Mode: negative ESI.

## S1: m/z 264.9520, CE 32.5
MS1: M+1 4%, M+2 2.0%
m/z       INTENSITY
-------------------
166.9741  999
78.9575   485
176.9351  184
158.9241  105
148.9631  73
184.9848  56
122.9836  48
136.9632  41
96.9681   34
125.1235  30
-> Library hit: 2,3-bisphospho-D-glycerate; C3H8O10P2; [M-H]-; C(=O)(O)C(COP(=O)(O)O)OP(=O)(O)O. Compound class: Organooxygen compounds. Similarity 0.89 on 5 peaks. It comes off at 32 s.
Peak formulas, by exact mass: 184.9848 = C3H6O7P- loss of HPO3 | 176.9351 = H3O7P2- loss of C3H4O3 | 166.9741 = C3H4O6P- loss of H3PO4 | 158.9241 = HO6P2- loss of C3H6O4

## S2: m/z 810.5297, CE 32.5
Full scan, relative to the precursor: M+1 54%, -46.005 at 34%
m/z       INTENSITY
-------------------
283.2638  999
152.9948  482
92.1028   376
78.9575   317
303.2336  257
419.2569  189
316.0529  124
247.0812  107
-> The ion is C44H77NO10P-. Likely class: Glycerophospholipids. It comes off at 210 s.
Peak formulas, by exact mass: 419.2569 = C28H35O3- | 283.2638 = C18H35O2- | 247.0812 = C10H15O7- | 152.9948 = C3H6O5P-

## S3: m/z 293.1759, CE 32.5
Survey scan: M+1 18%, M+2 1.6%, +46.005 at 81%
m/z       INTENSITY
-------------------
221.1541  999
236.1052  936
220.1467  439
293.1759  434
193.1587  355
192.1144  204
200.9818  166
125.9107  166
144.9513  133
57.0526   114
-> Level 4: C17H25O4-. It comes off at 57 s.
Peak formulas, by exact mass: 293.1759 = precursor | 236.1052 = C13H16O4-• | 221.1541 = C14H21O2- loss of C3H4O2 | 220.1467 = C14H20O2-• | 193.1587 = C13H21O- loss of C4H4O3 | 192.1144 = C12H16O2-•

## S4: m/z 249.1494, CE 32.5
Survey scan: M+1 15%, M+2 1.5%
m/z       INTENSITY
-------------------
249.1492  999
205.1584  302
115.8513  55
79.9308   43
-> The ion is C15H21O3-. It comes off at 96 s.
Possible structures for C15H22O3 [M-H]- (probability): 3,5-Di-Tert-Butyl-4-Hydroxybenzoic Acid, CC(C)(C)c1cc(C(=O)O)cc(C(C)(C)C)c1O (0.11) | other (0.89)
Peak formulas, by exact mass: 249.1492 = precursor | 205.1584 = C14H21O- loss of CO2

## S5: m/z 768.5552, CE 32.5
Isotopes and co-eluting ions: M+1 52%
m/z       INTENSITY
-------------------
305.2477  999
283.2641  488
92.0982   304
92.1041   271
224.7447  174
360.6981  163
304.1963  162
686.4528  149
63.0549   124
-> C43H79NO8P-; most likely C43H80NO8P as [M-H]-. No structure assigned. Likely class: Glycerophospholipids. It comes off at 211 s.
Peak formulas, by exact mass: 305.2477 = C20H33O2- | 283.2641 = C18H35O2-

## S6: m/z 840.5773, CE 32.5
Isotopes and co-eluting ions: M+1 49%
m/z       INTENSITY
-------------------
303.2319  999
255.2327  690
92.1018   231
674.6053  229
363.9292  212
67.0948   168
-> The ion is C46H83NO10P-. Likely class: Glycerophospholipids. It comes off at 218 s.
Peak formulas, by exact mass: 674.6053 = C43H80NO4- loss of C3H3O6P | 303.2319 = C20H31O2- | 255.2327 = C16H31O2-

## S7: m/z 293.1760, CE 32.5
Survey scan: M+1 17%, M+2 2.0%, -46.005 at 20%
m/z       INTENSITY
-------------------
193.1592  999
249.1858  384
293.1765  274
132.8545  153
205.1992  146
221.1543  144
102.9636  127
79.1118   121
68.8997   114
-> The ion is C17H25O4-. It comes off at 79 s.
Peak formulas, by exact mass: 293.1765 = precursor | 249.1858 = C16H25O2- loss of CO2 | 221.1543 = C14H21O2- loss of C3H4O2 | 193.1592 = C13H21O- loss of C4H4O3

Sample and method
Species: Homo sapiens
MS platform: Thermo Q Exactive Orbitrap
Study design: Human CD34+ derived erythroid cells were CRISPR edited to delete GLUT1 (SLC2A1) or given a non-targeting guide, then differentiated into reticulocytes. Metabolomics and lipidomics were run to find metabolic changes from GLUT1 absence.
Preparation in this study: 10 million reticulocytes extracted in cold MeOH:MeCN:H2O (5:3:2); UHPLC-MS on Thermo Q Exactive, positive and negative polarity, metabolomics and lipidomics; LipidSearch for lipids.
Sample: extract: MeOH:MeCN:H2O (5:3:2); method: lipidomics, negative mode; material: cultured CD34+-derived reticulocytes
Study: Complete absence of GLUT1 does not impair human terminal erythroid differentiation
